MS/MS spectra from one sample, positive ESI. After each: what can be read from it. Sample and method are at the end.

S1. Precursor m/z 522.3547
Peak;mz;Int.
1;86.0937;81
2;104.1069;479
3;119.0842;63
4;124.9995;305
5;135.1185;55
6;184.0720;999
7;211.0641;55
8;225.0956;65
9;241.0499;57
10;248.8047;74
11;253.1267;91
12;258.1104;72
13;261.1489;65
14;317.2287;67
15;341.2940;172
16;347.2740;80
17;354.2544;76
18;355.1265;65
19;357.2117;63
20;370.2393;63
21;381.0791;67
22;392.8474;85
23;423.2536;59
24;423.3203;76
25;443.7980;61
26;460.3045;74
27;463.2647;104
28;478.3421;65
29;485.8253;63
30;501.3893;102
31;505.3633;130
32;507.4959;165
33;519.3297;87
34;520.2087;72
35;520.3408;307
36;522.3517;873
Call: Lipid: LPC 18:1 (C26H52NO7P, [M+H]+). Eluted at 8.0 min.
Peak assignments: m/z 522.3517 C26H53NO7P+ (precursor) | m/z 423.3203 C22H48O5P+ (C4H5NO2 lost) | m/z 261.1489 C16H21O3+ | m/z 258.1104 C8H21NO6P+ | m/z 184.0720 C5H15NO4P+ | m/z 124.9995 C2H6O4P+ | m/z 119.0842 C9H11+ | m/z 104.1069 C5H14NO+

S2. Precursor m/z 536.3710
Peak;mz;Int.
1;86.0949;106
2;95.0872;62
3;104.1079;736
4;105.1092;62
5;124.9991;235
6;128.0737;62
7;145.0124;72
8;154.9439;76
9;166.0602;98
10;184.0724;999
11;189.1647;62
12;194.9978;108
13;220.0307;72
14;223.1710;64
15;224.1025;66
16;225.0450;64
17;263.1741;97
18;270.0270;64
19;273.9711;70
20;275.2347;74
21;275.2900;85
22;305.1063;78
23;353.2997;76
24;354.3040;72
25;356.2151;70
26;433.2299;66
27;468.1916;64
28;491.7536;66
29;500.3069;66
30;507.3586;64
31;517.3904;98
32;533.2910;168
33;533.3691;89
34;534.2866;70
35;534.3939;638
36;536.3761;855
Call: lysophosphatidylcholine; LPC 19:1; C27H54NO7P; [M+H]+. Eluted at 8.0 min.
Peak assignments: m/z 184.0724 C5H15NO4P+ | m/z 124.9991 C2H6O4P+

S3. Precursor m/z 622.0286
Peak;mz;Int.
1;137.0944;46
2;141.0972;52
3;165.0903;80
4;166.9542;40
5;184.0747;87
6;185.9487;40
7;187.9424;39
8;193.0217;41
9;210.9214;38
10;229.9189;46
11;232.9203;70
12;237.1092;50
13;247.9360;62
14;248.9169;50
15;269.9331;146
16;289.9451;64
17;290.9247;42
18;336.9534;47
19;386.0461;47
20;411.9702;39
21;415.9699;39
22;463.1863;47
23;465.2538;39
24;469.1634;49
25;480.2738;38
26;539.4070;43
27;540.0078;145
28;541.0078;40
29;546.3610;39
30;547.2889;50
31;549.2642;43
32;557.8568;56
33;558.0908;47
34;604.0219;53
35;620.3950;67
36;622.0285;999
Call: Best formula C23H15BrF3N7O6 as [M+H]+; not identified further. Eluted at 8.3 min.
Peak assignments: m/z 622.0285 C23H16BrF3N7O6+ (precursor) | m/z 210.9214 C2H3BrF3O3+ | m/z 165.0903 C10H13O2+

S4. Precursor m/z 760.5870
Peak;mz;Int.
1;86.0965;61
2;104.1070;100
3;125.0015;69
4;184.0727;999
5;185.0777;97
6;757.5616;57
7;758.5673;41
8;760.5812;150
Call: [M+H]+ of PC 34:1, C42H82NO8P (rule-based lipid annotation). Eluted at 8.3 min.
Peak assignments: m/z 760.5812 C42H83NO8P+ (precursor) | m/z 184.0727 C5H15NO4P+ | m/z 104.1070 C5H14NO+ | m/z 86.0965 C5H12N+

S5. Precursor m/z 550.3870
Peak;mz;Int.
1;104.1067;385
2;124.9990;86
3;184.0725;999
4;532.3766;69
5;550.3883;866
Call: [M+H]+ of LPC 20:1, C28H56NO7P (rule-based lipid annotation). Eluted at 8.4 min.
Peak assignments: m/z 550.3883 C28H57NO7P+ (precursor) | m/z 532.3766 C28H55NO6P+ (H2O lost) | m/z 184.0725 C5H15NO4P+ | m/z 124.9990 C2H6O4P+ | m/z 104.1067 C5H14NO+

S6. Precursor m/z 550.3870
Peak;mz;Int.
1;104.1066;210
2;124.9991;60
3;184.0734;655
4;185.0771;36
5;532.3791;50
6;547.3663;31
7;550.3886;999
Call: Level 3: LPC 20:1 | C28H56NO7P | [M+H]+. Eluted at 8.4 min.
Peak assignments: m/z 550.3886 C28H57NO7P+ (precursor) | m/z 184.0734 C5H15NO4P+ | m/z 124.9991 C2H6O4P+ | m/z 104.1066 C5H14NO+

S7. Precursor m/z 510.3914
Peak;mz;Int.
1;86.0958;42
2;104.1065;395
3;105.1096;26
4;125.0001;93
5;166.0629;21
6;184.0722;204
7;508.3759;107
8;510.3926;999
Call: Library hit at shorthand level: LPC O-18:0 | C26H56NO6P | [M+H]+. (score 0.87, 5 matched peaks). Eluted at 8.4 min.
Peak assignments: m/z 510.3926 C26H57NO6P+ (precursor) | m/z 184.0722 C5H15NO4P+ | m/z 166.0629 C5H13NO3P+ | m/z 125.0001 C2H6O4P+ | m/z 104.1065 C5H14NO+ | m/z 86.0958 C5H12N+

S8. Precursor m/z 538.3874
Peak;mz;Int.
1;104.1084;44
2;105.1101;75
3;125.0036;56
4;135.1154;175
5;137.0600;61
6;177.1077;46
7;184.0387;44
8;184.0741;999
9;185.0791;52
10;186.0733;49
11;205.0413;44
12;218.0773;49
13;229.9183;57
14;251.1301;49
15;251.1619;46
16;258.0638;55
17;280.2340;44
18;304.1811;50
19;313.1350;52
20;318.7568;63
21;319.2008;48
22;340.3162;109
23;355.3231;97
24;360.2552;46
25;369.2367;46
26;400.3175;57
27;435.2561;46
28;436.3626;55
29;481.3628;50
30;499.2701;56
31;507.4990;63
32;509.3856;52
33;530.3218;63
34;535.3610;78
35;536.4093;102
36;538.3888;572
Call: Unknown. Eluted at 8.5 min.

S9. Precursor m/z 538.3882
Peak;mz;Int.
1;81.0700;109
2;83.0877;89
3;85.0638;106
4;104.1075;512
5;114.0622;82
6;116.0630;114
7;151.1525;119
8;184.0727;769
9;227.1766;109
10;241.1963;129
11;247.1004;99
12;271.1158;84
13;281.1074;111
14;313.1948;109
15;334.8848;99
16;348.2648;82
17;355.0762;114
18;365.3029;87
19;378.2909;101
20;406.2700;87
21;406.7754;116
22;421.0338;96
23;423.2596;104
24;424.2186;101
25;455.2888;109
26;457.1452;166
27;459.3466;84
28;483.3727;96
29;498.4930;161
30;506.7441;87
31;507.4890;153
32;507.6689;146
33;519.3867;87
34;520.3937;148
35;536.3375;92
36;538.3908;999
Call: Fragments are those of a lysophosphatidylcholine. Mass fits LPC 19:0, C27H56NO7P, as [M+H]+. Eluted at 8.5 min.
Peak assignments: m/z 538.3908 C27H57NO7P+ (precursor) | m/z 406.2700 C20H41NO5P+ (C7H16O2 lost) | m/z 348.2648 C18H39NO3P+ (C9H18O4 lost) | m/z 184.0727 C5H15NO4P+ | m/z 104.1075 C5H14NO+ | m/z 85.0638 C5H9O+ | m/z 81.0700 C6H9+

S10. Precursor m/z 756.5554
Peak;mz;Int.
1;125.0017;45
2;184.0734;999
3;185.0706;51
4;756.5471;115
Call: Fragments are those of a phosphatidylcholine. Mass fits PC 34:3, C42H78NO8P, as [M+H]+. Sum composition; the individual chains are not resolved. Eluted at 8.5 min.
Peak assignments: m/z 756.5471 C42H79NO8P+ (precursor) | m/z 184.0734 C5H15NO4P+

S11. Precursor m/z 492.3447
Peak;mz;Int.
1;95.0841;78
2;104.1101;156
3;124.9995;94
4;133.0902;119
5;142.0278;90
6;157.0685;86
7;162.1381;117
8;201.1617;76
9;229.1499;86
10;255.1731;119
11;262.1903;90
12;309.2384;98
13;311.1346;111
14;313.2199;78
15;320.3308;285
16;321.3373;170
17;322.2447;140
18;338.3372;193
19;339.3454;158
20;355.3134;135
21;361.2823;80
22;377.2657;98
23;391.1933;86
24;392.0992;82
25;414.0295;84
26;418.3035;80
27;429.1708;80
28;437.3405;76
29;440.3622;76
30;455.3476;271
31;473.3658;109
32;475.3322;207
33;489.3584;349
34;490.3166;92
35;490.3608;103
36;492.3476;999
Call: No confident match or formula. Eluted at 8.5 min.

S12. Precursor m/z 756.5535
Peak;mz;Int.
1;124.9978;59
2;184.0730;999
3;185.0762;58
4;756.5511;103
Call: Lipid: PC 34:3 (C42H78NO8P, [M+H]+). Eluted at 8.6 min.
Peak assignments: m/z 756.5511 C42H79NO8P+ (precursor) | m/z 184.0730 C5H15NO4P+

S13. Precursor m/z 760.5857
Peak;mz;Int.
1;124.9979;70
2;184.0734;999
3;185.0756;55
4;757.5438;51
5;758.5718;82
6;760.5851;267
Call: phosphatidylcholine; PC 34:1; C42H82NO8P; [M+H]+. Eluted at 8.6 min.
Peak assignments: m/z 760.5851 C42H83NO8P+ (precursor) | m/z 184.0734 C5H15NO4P+

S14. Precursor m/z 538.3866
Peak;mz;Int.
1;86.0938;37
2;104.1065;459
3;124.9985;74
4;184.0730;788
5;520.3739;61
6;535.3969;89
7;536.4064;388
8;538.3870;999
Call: Lipid: LPC 19:0 (C27H56NO7P, [M+H]+). Eluted at 8.7 min.
Peak assignments: m/z 538.3870 C27H57NO7P+ (precursor) | m/z 520.3739 C27H55NO6P+ (H2O lost) | m/z 184.0730 C5H15NO4P+ | m/z 124.9985 C2H6O4P+ | m/z 104.1065 C5H14NO+

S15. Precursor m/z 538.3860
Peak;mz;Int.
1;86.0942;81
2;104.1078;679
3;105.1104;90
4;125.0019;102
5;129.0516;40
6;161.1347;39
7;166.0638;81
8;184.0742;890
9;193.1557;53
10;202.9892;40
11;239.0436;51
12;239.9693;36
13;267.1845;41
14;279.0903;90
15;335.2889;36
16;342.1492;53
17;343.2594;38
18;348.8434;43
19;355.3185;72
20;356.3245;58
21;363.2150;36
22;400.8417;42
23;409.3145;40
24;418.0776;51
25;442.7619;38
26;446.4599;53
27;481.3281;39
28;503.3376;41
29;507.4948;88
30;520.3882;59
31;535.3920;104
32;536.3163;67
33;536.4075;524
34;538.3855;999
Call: Fragments are those of a lysophosphatidylcholine. Mass fits LPC 19:0, C27H56NO7P, as [M+H]+. Branching and the place of the chain on the backbone are not determined. Eluted at 8.7 min.
Peak assignments: m/z 538.3855 C27H57NO7P+ (precursor) | m/z 481.3281 C24H50O7P+ (C3H7N lost) | m/z 355.3185 C22H43O3+ (C5H14NO4P lost) | m/z 184.0742 C12H10NO+ | m/z 166.0638 C12H8N+

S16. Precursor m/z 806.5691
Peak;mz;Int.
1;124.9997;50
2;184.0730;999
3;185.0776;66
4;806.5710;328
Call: [M+H]+ of PC 38:6, C46H80NO8P (rule-based lipid annotation). Only the total of carbons and double bonds is known. Eluted at 8.9 min.
Peak assignments: m/z 806.5710 C46H81NO8P+ (precursor) | m/z 184.0730 C5H15NO4P+ | m/z 124.9997 C2H6O4P+

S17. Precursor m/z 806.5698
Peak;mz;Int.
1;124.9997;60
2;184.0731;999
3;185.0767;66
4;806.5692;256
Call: [M+H]+ of PC 38:6, C46H80NO8P. Eluted at 8.9 min.
Peak assignments: m/z 806.5692 C46H81NO8P+ (precursor) | m/z 184.0731 C5H15NO4P+ | m/z 124.9997 C2H6O4P+

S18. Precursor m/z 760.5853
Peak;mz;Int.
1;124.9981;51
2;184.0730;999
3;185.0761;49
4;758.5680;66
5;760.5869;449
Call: Level 3: PC 34:1 | C42H82NO8P | [M+H]+. Eluted at 9.0 min.
Peak assignments: m/z 760.5869 C42H83NO8P+ (precursor) | m/z 184.0730 C5H15NO4P+

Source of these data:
Organism: Homo sapiens
Acquired on: maXis 4G
Preparation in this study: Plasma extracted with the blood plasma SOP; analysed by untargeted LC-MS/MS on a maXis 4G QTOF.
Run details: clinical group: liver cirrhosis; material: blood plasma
Dataset: Nobel twin study blood plasma
Accession: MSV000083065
